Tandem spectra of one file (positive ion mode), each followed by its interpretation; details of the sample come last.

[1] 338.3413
79.055  49 C6H7+
81.070  391 C6H9+
83.086  564 C6H11+
85.102  211 C6H13+
86.061  62 C4H8NO+
93.071  142 C7H9+
95.086  470 C7H11+
97.066  131 C6H9O+
97.102  675 C7H13+
100.077  94 C5H10NO+
107.087  153 C8H11+
109.101  429 C8H13+
111.082  140 C7H11O+
111.117  303 C8H15+
114.093  166 C6H12NO+
121.101  226 C9H13+
123.118  143 C9H15+
125.097  98 C8H13O+
125.133  53 C9H17+
128.108  117 C7H14NO+
135.117  320 C10H15+
137.134  59 C10H17+
139.113  151 C9H15O+
142.124  107 C8H16NO+
149.132  213 C11H17+
151.150  48
163.149  85 C12H19+
170.155  50 C10H20NO+
177.165  49 C13H21+
226.219  49 C14H28NO+
303.235  110
303.304  278
304.313  52
321.315  260
322.323  56
338.341  999 C22H44NO+ (precursor)
What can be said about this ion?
The ion is C22H44NO+. Confidence 1.00. Retention 503 s.

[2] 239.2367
79.055  21
81.070  546 C6H9+
82.074  22
83.086  432 C6H11+
84.090  17
85.066  25
85.102  483 C6H13+
86.106  24
87.045  14
89.061  59
91.055  21
93.071  26
95.086  999 C7H11+
96.090  68
97.077  11
97.102  253 C7H13+
99.081  23
105.034  30
107.088  12
109.101  418 C8H13+
110.106  28
111.093  15
111.117  87 C8H15+
112.088  14
113.098  15
121.102  17
123.118  132 C9H15+
125.133  18
133.087  49
137.134  60 C10H17+
163.149  15
198.222  31
200.094  18
What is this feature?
The ion is C16H31O+. Likely class: Fatty Acyls. Confidence 1.00. Retention 504 s.

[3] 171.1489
83.050  97 C5H7O+ (loss of C4H12N2)
83.086  142 C6H11+ (loss of C3H8N2O)
85.077  77 C4H9N2+ (loss of C5H10O)
86.061  35 C4H8NO+ (loss of C5H11N)
87.093  15
89.071  643 C3H9N2O+ (loss of C6H10)
90.075  16
97.077  17
97.103  42 C7H13+ (loss of C2H6N2O)
98.073  37
99.093  17
101.060  82
101.072  16
109.077  16
109.102  18
110.073  34
111.044  187
111.057  33
111.092  152 C6H11N2+ (loss of C3H8O)
112.052  16
112.088  36
113.072  48 C5H9N2O+ (loss of C4H10)
113.108  351 C6H13N2+ (loss of C3H6O)
114.092  18
115.087  27 C5H11N2O+ (loss of C4H8)
127.076  18
128.120  36
129.046  17
129.056  119
130.062  34
132.056  20
149.942  34
154.099  43
154.134  197
155.070  222
171.149  999 C9H19N2O+ (precursor)
Annotation?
Ion C9H19N2O+, likely [M+H]+ of C9H18N2O; structure open. Confidence 0.94. Retention 506 s.

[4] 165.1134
81.045  75 C4H5N2+ (loss of C4H8N2)
82.066  70 C5H8N+ (loss of C3H5N3)
83.061  323 C4H7N2+ (loss of C4H6N2)
84.960  69
85.077  74 C4H9N2+ (loss of C4H4N2)
95.061  66 C5H7N2+ (loss of C3H6N2)
96.057  49 C4H6N3+ (loss of C4H7N)
97.076  120 C5H9N2+ (loss of C3H4N2)
98.072  69 C4H8N3+ (loss of C4H5N)
107.061  209 C6H7N2+ (loss of C2H6N2)
109.076  209 C6H9N2+ (loss of C2H4N2)
110.072  81 C5H8N3+ (loss of C3H5N)
111.080  54
111.092  181 C6H11N2+ (loss of C2H2N2)
112.088  47 C5H10N3+ (loss of C3H3N)
115.964  220
116.972  93
121.077  56 C7H9N2+ (loss of CH4N2)
122.071  292 C6H8N3+ (loss of C2H5N)
123.068  118 C5H7N4+ (loss of C3H6)
123.081  46
123.093  163 C7H11N2+ (loss of CH2N2)
124.052  49
124.087  999 C6H10N3+ (loss of C2H3N)
125.073  120
125.082  701 C5H9N4+ (loss of C3H4)
126.103  63 C6H12N3+ (loss of C2HN)
133.974  79
138.068  48
138.103  78 C7H12N3+ (loss of HCN)
142.967  818
143.969  66
148.087  374 C8H10N3+ (loss of NH3)
149.072  61
150.102  161
165.113  543 C8H13N4+ (precursor)
Annotation?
The ion is C8H13N4+. Confidence 0.94. Retention 506 s.

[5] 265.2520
79.055  39 C6H7+
81.070  512 C6H9+
83.086  465 C6H11+
85.066  75 C5H9O+
85.102  215 C6H13+
93.071  165 C7H9+
95.086  659 C7H11+
97.066  49 C6H9O+
97.102  392 C7H13+
98.985  279
107.086  161 C8H11+
109.101  333 C8H13+
111.082  53 C7H11O+
111.117  174 C8H15+
121.101  261 C9H13+
122.106  36
123.117  201 C9H15+
125.097  74 C8H13O+
133.103  25
135.117  218 C10H15+
137.134  117 C10H17+
149.134  141
151.150  85 C11H19+
153.129  32
155.049  33
155.088  33
155.976  33
163.150  92
167.145  29
177.165  39 C13H21+ (loss of C5H12O)
220.909  125
225.130  88
238.919  31
247.242  324
248.249  86
265.252  999 C18H33O+ (precursor)
Which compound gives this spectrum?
The ion is C18H33O+. Likely class: Fatty Acyls. Confidence 1.00. Retention 509 s.

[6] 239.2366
79.055  29
81.070  615 C6H9+
82.074  20
83.086  448 C6H11+
84.090  34
85.066  89 C5H9O+
85.102  528 C6H13+
86.106  27
89.061  83
91.056  20
93.071  23
95.086  999 C7H11+
96.090  102
97.102  330 C7H13+
99.082  39
105.035  36
107.087  29
109.101  391 C8H13+
110.072  23
110.106  30
111.093  23
111.117  118 C8H15+
113.109  23
122.072  26
123.117  148 C9H15+
125.097  22
135.118  20
137.134  67 C10H17+
149.014  26
149.134  30
179.181  22
198.223  38
200.094  21
205.198  20
212.893  24
239.239  39 C16H31O+ (precursor)
Which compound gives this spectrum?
The ion is C16H31O+. Confidence 1.00. Retention 510 s.

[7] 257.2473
79.055  186 C6H7+
81.071  780 C6H9+
83.050  221 C5H7O+
83.087  876 C6H11+
85.102  639 C6H13+
87.045  358 C4H7O2+
89.061  999
94.991  164
95.087  904 C7H11+
97.102  753 C7H13+
103.077  765 C5H11O2+
105.071  164
107.087  526 C8H11+
109.103  766 C8H13+
111.081  218 C7H11O+
117.092  263 C6H13O2+
119.087  337
121.102  498 C9H13+
123.118  541 C9H15+
133.102  217
135.068  170
135.118  661 C10H15+
136.088  217
145.102  170
148.088  280
149.083  175
149.134  299
155.072  282
161.083  176
163.150  226
189.114  206
201.167  244
203.182  194
233.903  247
254.720  160
257.250  868 C16H33O2+ (precursor)
Identity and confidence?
The ion is C16H33O2+. Likely class: Fatty Acyls. Confidence 0.99. Retention 510 s.
Possible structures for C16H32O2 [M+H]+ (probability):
  Methyl pentadecanoate, CCCCCCCCCCCCCCC(=O)OC (47%)
  something else (53%)

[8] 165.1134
81.045  83 C4H5N2+ (loss of C4H8N2)
82.066  69 C5H8N+ (loss of C3H5N3)
83.061  279 C4H7N2+ (loss of C4H6N2)
84.046  35
85.077  57 C4H9N2+ (loss of C4H4N2)
95.061  61 C5H7N2+ (loss of C3H6N2)
97.077  111 C5H9N2+ (loss of C3H4N2)
98.072  81 C4H8N3+ (loss of C4H5N)
107.061  201 C6H7N2+ (loss of C2H6N2)
109.076  232 C6H9N2+ (loss of C2H4N2)
110.072  66 C5H8N3+ (loss of C3H5N)
111.080  53
111.092  151 C6H11N2+ (loss of C2H2N2)
112.087  53 C5H10N3+ (loss of C3H3N)
115.964  171
116.972  70
121.076  48 C7H9N2+ (loss of CH4N2)
122.071  274 C6H8N3+ (loss of C2H5N)
123.068  106 C5H7N4+ (loss of C3H6)
123.081  50
123.093  147 C7H11N2+ (loss of CH2N2)
124.051  59
124.087  999 C6H10N3+ (loss of C2H3N)
125.082  689 C5H9N4+ (loss of C3H4)
126.067  37
126.103  55 C6H12N3+ (loss of C2HN)
133.974  82
137.084  38
138.066  50
138.103  78 C7H12N3+ (loss of HCN)
142.967  703
143.969  68
148.087  293 C8H10N3+ (loss of NH3)
149.072  67
150.102  136
165.114  507 C8H13N4+ (precursor)
Identity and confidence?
The ion is C8H13N4+. Confidence 0.94. Retention 512 s.

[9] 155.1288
83.061  25 C4H7N2+ (loss of C3H8N2)
84.056  22 C3H6N3+ (loss of C4H9N)
85.076  35 C4H9N2+ (loss of C3H6N2)
87.092  12
95.061  27 C5H7N2+ (loss of C2H8N2)
95.086  13
96.081  31 C6H10N+ (loss of CH5N3)
97.040  11
97.076  78 C5H9N2+ (loss of C2H6N2)
98.072  99 C4H8N3+ (loss of C3H7N)
98.097  113 C6H12N+ (loss of CH3N3)
99.092  25 C5H11N2+ (loss of C2H4N2)
100.076  10
109.076  24 C6H9N2+ (loss of CH6N2)
109.102  10
110.072  476 C5H8N3+ (loss of C2H7N)
111.056  12
111.092  122 C6H11N2+ (loss of CH4N2)
112.087  198 C5H10N3+ (loss of C2H5N)
113.071  29
113.095  23
113.108  95 C6H13N2+ (loss of CH2N2)
113.964  32
114.067  33
114.103  333 C5H12N3+ (loss of C2H3N)
115.106  21
115.964  47
131.974  24
133.975  20
137.107  18
138.066  27
138.102  52 C7H12N3+ (loss of NH3)
139.123  54
140.082  20
140.118  13
155.129  999 C7H15N4+ (precursor)
Which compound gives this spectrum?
The ion is C7H15N4+. Confidence 0.99. Retention 513 s.

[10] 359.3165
81.070  571 C6H9+
82.074  46
83.086  391 C6H11+
85.102  721 C6H13+
87.092  28
89.061  36
95.086  999 C7H11+
96.090  115
97.102  485 C7H13+
99.118  45 C7H15+
103.076  31 C5H11O2+
105.035  67
109.101  573 C8H13+
111.117  250 C8H15+
117.961  41
123.117  244 C9H15+
137.133  214 C10H17+
163.077  144
165.166  33
184.890  72
249.262  36
267.272  195
285.279  84 C18H37O2+ (loss of C3H6O2)
296.260  31
337.171  45
341.305  993 C21H41O3+ (loss of H2O)
342.308  282
Which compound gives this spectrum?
[M+H]+ of C21H42O4. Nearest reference: MG 18:0; the fit is partial. The spectrum gives chain length, not branching or attachment site. Retention 514 s.

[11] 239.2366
81.070  648 C6H9+
83.086  710 C6H11+
85.029  37
85.066  121 C5H9O+
85.077  33
85.102  619 C6H13+
89.061  97
91.055  44
95.086  999 C7H11+
96.090  41
97.102  380 C7H13+
99.082  107 C6H11O+
105.035  34
107.087  30
109.102  626 C8H13+
110.072  39
110.105  28
111.117  208 C8H15+
112.088  34
113.108  39
121.102  80 C9H13+
123.117  187 C9H15+
125.134  37
133.088  39
135.118  32
137.134  47 C10H17+
153.115  38
159.068  29
165.163  28
173.083  35
195.124  31
198.078  29
198.225  115
200.202  33
223.156  37
239.240  97 C16H31O+ (precursor)
Identity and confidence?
The ion is C16H31O+. Confidence 1.00. Retention 516 s.

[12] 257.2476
81.071  328 C6H9+
83.087  708 C6H11+
85.102  319 C6H13+
87.045  264 C4H7O2+
89.061  999
90.978  170
95.087  805 C7H11+
97.102  247 C7H13+
100.965  158
101.060  152 C5H9O2+
103.076  362 C5H11O2+
105.071  213
107.087  242 C8H11+
109.102  300 C8H13+
110.072  236
115.965  157
121.102  204 C9H13+
122.073  212
123.118  290 C9H15+
133.102  177
134.072  175
135.118  303 C10H15+
136.088  235
137.134  191
145.103  226
148.088  266
149.134  265
155.072  664
167.056  177
177.165  285 C13H21+ (loss of C3H12O2)
187.150  188
189.166  251
216.127  253
233.902  307
235.899  204
257.250  722 C16H33O2+ (precursor)
What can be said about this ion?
The ion is C16H33O2+. Likely class: Fatty Acyls. Confidence 0.98. Retention 518 s.
Possible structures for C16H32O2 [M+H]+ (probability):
  Methyl pentadecanoate, CCCCCCCCCCCCCCC(=O)OC (17%)
  Palmitic acid, CCCCCCCCCCCCCCCC(=O)O (4%)
  something else (79%)

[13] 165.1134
81.045  84 C4H5N2+ (loss of C4H8N2)
82.066  76 C5H8N+ (loss of C3H5N3)
83.061  304 C4H7N2+ (loss of C4H6N2)
84.081  47 C5H10N+ (loss of C3H3N3)
85.077  67 C4H9N2+ (loss of C4H4N2)
95.061  67 C5H7N2+ (loss of C3H6N2)
96.056  43 C4H6N3+ (loss of C4H7N)
97.076  117 C5H9N2+ (loss of C3H4N2)
98.072  88 C4H8N3+ (loss of C4H5N)
107.061  193 C6H7N2+ (loss of C2H6N2)
109.076  186 C6H9N2+ (loss of C2H4N2)
110.072  72 C5H8N3+ (loss of C3H5N)
111.080  54
111.092  165 C6H11N2+ (loss of C2H2N2)
112.087  55 C5H10N3+ (loss of C3H3N)
115.964  147
116.972  55
121.078  51 C7H9N2+ (loss of CH4N2)
122.071  292 C6H8N3+ (loss of C2H5N)
123.068  118 C5H7N4+ (loss of C3H6)
123.080  42
123.093  172 C7H11N2+ (loss of CH2N2)
124.051  62
124.087  999 C6H10N3+ (loss of C2H3N)
125.082  777 C5H9N4+ (loss of C3H4)
126.103  58 C6H12N3+ (loss of C2HN)
133.975  57
136.087  45 C7H10N3+ (loss of CH3N)
137.084  44 C6H9N4+ (loss of C2H4)
138.066  57
138.103  81 C7H12N3+ (loss of HCN)
142.967  650
148.087  324 C8H10N3+ (loss of NH3)
149.072  53
150.103  146
165.113  593 C8H13N4+ (precursor)
Best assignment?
The ion is C8H13N4+. Confidence 0.94. Retention 519 s.

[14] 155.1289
83.050  10
83.061  22 C4H7N2+ (loss of C3H8N2)
84.056  22 C3H6N3+ (loss of C4H9N)
85.077  46 C4H9N2+ (loss of C3H6N2)
86.061  14
87.092  14
95.061  20 C5H7N2+ (loss of C2H8N2)
96.081  28 C6H10N+ (loss of CH5N3)
97.076  78 C5H9N2+ (loss of C2H6N2)
98.072  109 C4H8N3+ (loss of C3H7N)
98.097  132 C6H12N+ (loss of CH3N3)
99.092  26 C5H11N2+ (loss of C2H4N2)
109.076  24 C6H9N2+ (loss of CH6N2)
110.072  466 C5H8N3+ (loss of C2H7N)
111.055  12
111.074  17
111.092  127 C6H11N2+ (loss of CH4N2)
112.087  209 C5H10N3+ (loss of C2H5N)
113.071  30
113.095  26
113.108  91 C6H13N2+ (loss of CH2N2)
113.964  28
114.067  29
114.103  391 C5H12N3+ (loss of C2H3N)
115.107  21
115.964  37
131.974  15
133.975  25
137.107  17
138.066  23
138.103  78 C7H12N3+ (loss of NH3)
139.087  14
139.123  52
140.082  19
140.118  14
155.129  999 C7H15N4+ (precursor)
What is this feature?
The ion is C7H15N4+. Confidence 0.99. Retention 519 s.

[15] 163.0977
81.045  310 C4H5N2+ (loss of C4H6N2)
82.053  200
82.066  56 C5H8N+ (loss of C3H3N3)
83.061  183 C4H7N2+ (loss of C4H4N2)
94.066  39 C6H8N+ (loss of C2H3N3)
95.061  201 C5H7N2+ (loss of C3H4N2)
96.057  44 C4H6N3+ (loss of C4H5N)
97.076  151 C5H9N2+ (loss of C3H2N2)
98.072  49 C4H8N3+ (loss of C4H3N)
105.034  140
105.046  32 C6H5N2+ (loss of C2H6N2)
107.061  128 C6H7N2+ (loss of C2H4N2)
108.057  46 C5H6N3+ (loss of C3H5N)
109.076  72 C6H9N2+ (loss of C2H2N2)
110.072  71 C5H8N3+ (loss of C3H3N)
111.092  54
113.964  113
119.062  34 C7H7N2+ (loss of CH4N2)
120.056  116 C6H6N3+ (loss of C2H5N)
121.064  61
121.076  118 C7H9N2+ (loss of CH2N2)
122.072  806 C6H8N3+ (loss of C2H3N)
123.068  123 C5H7N4+ (loss of C3H4)
123.081  310 C6H9N3+•
123.093  91 C7H11N2+ (loss of CN2)
124.052  41
124.088  175 C6H10N3+ (loss of C2HN)
125.095  52
131.974  70
136.087  306 C7H10N3+ (loss of HCN)
138.067  37
138.104  35
140.082  98
146.071  70 C8H8N3+ (loss of NH3)
148.087  177
163.098  999 C8H11N4+ (precursor)
Best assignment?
The ion is C8H11N4+. Confidence 1.00. Retention 519 s.

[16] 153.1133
82.066  19
83.061  74 C4H7N2+ (loss of C3H6N2)
84.056  29
84.081  33
85.077  107 C4H9N2+ (loss of C3H4N2)
88.005  26
89.002  53
94.066  45 C6H8N+ (loss of CH5N3)
95.061  172 C5H7N2+ (loss of C2H6N2)
96.081  65 C6H10N+ (loss of CH3N3)
97.076  103 C5H9N2+ (loss of C2H4N2)
98.007  31
98.072  70 C4H8N3+ (loss of C3H5N)
109.076  144 C6H9N2+ (loss of CH4N2)
110.072  252 C5H8N3+ (loss of C2H5N)
111.056  24
111.080  221
111.092  471 C6H11N2+ (loss of CH2N2)
112.087  858 C5H10N3+ (loss of C2H3N)
113.071  23
113.091  28
113.107  163 C6H13N2+ (loss of CN2)
113.964  31
114.103  212 C5H12N3+ (loss of C2HN)
124.087  34
125.082  19
125.108  20
126.103  82 C6H12N3+ (loss of HCN)
127.050  21
131.974  29
135.092  32
136.087  228 C7H10N3+ (loss of NH3)
137.107  70
138.066  20
138.102  47
153.113  999 C7H13N4+ (precursor)
What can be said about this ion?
The ion is C7H13N4+. Confidence 1.00. Retention 522 s.

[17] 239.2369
81.070  629 C6H9+
82.074  47
83.086  615 C6H11+
85.066  54 C5H9O+
85.077  40
85.102  523 C6H13+
89.061  139
93.071  32
95.086  999 C7H11+
96.090  91
97.066  46 C6H9O+
97.102  421 C7H13+
105.035  111
107.086  39
109.101  491 C8H13+
110.106  32
111.093  45
111.118  176 C8H15+
112.088  41
119.087  33
121.102  30
123.117  205 C9H15+
125.135  37
128.119  35
135.118  30
137.134  53
151.149  34
153.115  34
159.068  36
161.084  37
161.116  32
195.126  30
198.079  32
198.224  97
199.100  34
200.096  52
Identity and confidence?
The ion is C16H31O+. Confidence 1.00. Retention 523 s.

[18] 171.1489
83.050  104 C5H7O+ (loss of C4H12N2)
83.062  52 C4H7N2+ (loss of C5H12O)
83.086  190 C6H11+ (loss of C3H8N2O)
85.077  125 C4H9N2+ (loss of C5H10O)
86.061  38 C4H8NO+ (loss of C5H11N)
87.045  39
87.093  48 C4H11N2+ (loss of C5H8O)
89.071  743 C3H9N2O+ (loss of C6H10)
97.077  39 C5H9N2+ (loss of C4H10O)
97.103  57 C7H13+ (loss of C2H6N2O)
98.072  66
101.060  96
107.087  44 C8H11+ (loss of CH8N2O)
110.071  80
111.044  215
111.092  210 C6H11N2+ (loss of C3H8O)
112.077  44 C6H10NO+ (loss of C3H9N)
112.088  67
113.072  43 C5H9N2O+ (loss of C4H10)
113.108  573 C6H13N2+ (loss of C3H6O)
114.093  52 C6H12NO+ (loss of C3H7N)
114.112  44
115.088  41 C5H11N2O+ (loss of C4H8)
124.088  38
126.103  82
127.077  49
129.055  113
130.062  52
132.057  41
149.942  40
154.098  68
154.134  340
155.070  212
155.139  41
156.114  40
171.149  999 C9H19N2O+ (precursor)
What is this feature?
Ion C9H19N2O+, likely [M+H]+ of C9H18N2O; structure open. Confidence 0.93. Retention 524 s.

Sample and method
Organism: Homo sapiens
MS platform: Q Exactive
Preparation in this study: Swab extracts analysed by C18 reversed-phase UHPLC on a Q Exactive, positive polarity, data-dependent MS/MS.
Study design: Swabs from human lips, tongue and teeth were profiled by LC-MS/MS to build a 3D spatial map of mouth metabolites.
Material: mouth swab
Method: C18 RP-UHPLC, Q Exactive, positive mode
Project: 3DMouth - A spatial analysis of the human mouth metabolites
Keywords: Human, Swab, Mouth, Teeth
MassIVE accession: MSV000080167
